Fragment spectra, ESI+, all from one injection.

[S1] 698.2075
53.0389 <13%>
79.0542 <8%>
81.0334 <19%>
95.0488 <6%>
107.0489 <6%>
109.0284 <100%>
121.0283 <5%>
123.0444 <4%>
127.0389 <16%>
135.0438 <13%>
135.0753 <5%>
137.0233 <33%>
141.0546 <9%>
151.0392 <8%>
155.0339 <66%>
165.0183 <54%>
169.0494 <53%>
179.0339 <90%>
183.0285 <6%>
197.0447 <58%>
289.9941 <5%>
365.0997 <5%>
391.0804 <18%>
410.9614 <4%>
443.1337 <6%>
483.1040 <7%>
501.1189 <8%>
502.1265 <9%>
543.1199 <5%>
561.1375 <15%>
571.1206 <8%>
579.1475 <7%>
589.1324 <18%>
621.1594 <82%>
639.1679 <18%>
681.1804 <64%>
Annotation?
Ion C34H36NO15+, likely [M+NH4]+ of C34H32O15; structure open. Estimated probability 0.99. Elutes at 449 s.
Candidates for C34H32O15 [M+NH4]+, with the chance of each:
  COC(=O)C12Oc3c(c(O)cc(C)c3-c3ccc4c(c3O)C(O)=C3C(=O)CC(C)C(O)C3(C(=O)OC)O4)C(O)=C1C(=O)CCC2OC(C)=O, p=6%
  COC(=O)C12Oc3cc(C)c(-c4ccc(O)c5c4OC4(C(=O)OC)C(C(=O)CC(C)C4OC(C)=O)C5=O)c(O)c3C(=O)C1C(=O)CCC2O, p=6%
  none of these, p=88%

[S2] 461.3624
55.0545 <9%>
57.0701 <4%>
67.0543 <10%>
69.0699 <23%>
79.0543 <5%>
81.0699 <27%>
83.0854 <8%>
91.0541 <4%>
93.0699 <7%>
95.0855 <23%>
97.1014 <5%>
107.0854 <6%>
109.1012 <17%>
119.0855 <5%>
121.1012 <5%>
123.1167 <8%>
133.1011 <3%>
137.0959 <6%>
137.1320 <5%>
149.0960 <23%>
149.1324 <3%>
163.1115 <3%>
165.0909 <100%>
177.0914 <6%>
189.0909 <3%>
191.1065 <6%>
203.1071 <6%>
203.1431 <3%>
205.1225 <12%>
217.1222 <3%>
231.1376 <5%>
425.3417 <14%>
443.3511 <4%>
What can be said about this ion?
Composition C29H49O4+; not identified further. Estimated probability 1.00. Elutes at 450 s.

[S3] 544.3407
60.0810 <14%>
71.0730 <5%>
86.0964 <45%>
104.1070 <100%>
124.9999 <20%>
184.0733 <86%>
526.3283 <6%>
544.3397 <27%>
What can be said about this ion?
[M+H]+ of LPC 20:4, C28H50NO7P (rule-based lipid annotation). Elutes at 452 s.

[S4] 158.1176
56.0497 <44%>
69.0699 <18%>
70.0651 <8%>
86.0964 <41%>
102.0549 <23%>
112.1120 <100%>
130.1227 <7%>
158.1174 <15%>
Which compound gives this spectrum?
Ion C8H16NO2+, likely [M+H]+ of C8H15NO2; structure open. Estimated probability 0.87. Elutes at 449 s.
Candidates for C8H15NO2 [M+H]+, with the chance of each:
  2-(ethenylamino)-4-methylpentanoic acid, C=CNC(CC(C)C)C(=O)O, p=13%
  2-methyl-4-(2-methylpropyl)-1,3-oxazolidin-5-one, CC(C)CC1NC(C)OC1=O, p=4%
  none of these, p=83%

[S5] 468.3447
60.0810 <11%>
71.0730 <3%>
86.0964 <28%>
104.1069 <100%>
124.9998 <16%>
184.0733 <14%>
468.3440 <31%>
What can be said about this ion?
Composition C23H51NO6P+; not identified further. May be an in-source fragment. Estimated probability 1.00. Elutes at 450 s.

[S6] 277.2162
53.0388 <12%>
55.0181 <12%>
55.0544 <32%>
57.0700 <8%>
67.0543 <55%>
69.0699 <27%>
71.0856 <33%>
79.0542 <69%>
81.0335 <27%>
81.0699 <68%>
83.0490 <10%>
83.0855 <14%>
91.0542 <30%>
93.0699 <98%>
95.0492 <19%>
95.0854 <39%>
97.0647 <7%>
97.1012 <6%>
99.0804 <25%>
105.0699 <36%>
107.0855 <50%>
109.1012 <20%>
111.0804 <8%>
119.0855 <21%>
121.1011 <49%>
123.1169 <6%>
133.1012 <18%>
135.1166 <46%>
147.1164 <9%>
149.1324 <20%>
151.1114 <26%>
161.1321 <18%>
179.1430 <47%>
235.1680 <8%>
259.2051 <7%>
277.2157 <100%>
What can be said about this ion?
Composition C18H29O2+; not identified further. Estimated probability 1.00. Elutes at 452 s.

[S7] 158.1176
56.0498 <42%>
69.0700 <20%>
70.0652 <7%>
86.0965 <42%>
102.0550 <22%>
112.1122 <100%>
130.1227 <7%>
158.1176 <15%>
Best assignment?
Ion C8H16NO2+, likely [M+H]+ of C8H15NO2; structure open. Likely class: Carboxylic acids and derivatives. Estimated probability 0.87. Elutes at 453 s.
Candidates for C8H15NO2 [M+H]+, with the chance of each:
  2-(ethenylamino)-4-methylpentanoic acid, C=CNC(CC(C)C)C(=O)O, p=13%
  2-methyl-4-(2-methylpropyl)-1,3-oxazolidin-5-one, CC(C)CC1NC(C)OC1=O, p=4%
  none of these, p=83%

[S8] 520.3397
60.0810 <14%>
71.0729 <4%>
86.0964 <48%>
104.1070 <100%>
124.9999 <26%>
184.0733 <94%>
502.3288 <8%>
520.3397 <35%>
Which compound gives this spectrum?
LPC 18:2, C26H50NO7P, [M+H]+; lysophosphatidylcholine by its class-specific fragments. Double-bond position and branching are not determined. Elutes at 451 s.

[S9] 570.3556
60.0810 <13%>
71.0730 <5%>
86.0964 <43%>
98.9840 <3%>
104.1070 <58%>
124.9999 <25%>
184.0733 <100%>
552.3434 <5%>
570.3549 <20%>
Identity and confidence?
LPC 22:5, C30H52NO7P, [M+H]+; lysophosphatidylcholine by its class-specific fragments. Double-bond position and branching are not determined. Elutes at 452 s.

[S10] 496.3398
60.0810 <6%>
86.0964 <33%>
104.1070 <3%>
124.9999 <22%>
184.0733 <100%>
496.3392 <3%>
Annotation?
Fragments are those of a lysophosphatidylcholine. Mass fits LPC 16:0, C24H50NO7P, as [M+H]+. Elutes at 451 s.

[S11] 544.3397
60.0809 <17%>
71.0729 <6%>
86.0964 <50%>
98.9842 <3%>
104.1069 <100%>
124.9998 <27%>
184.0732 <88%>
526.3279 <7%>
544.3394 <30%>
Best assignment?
Level 3: LPC 20:4 | C28H50NO7P | [M+H]+. Elutes at 449 s.

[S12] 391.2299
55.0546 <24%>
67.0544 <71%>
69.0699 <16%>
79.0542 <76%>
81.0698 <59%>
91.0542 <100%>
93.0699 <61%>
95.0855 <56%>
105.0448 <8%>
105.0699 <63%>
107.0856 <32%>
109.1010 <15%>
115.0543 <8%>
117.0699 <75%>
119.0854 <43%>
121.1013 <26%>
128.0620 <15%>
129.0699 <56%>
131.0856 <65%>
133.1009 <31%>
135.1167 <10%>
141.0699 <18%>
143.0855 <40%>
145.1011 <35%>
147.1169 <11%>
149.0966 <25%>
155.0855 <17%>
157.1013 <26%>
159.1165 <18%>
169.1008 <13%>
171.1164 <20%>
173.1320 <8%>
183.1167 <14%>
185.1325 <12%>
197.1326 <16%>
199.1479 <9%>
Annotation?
Level 4: C23H31FO4 | [M+H]+. Elutes at 449 s.

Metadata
Organism or sample type: Mus musculus
Instrument: Q Exactive
Study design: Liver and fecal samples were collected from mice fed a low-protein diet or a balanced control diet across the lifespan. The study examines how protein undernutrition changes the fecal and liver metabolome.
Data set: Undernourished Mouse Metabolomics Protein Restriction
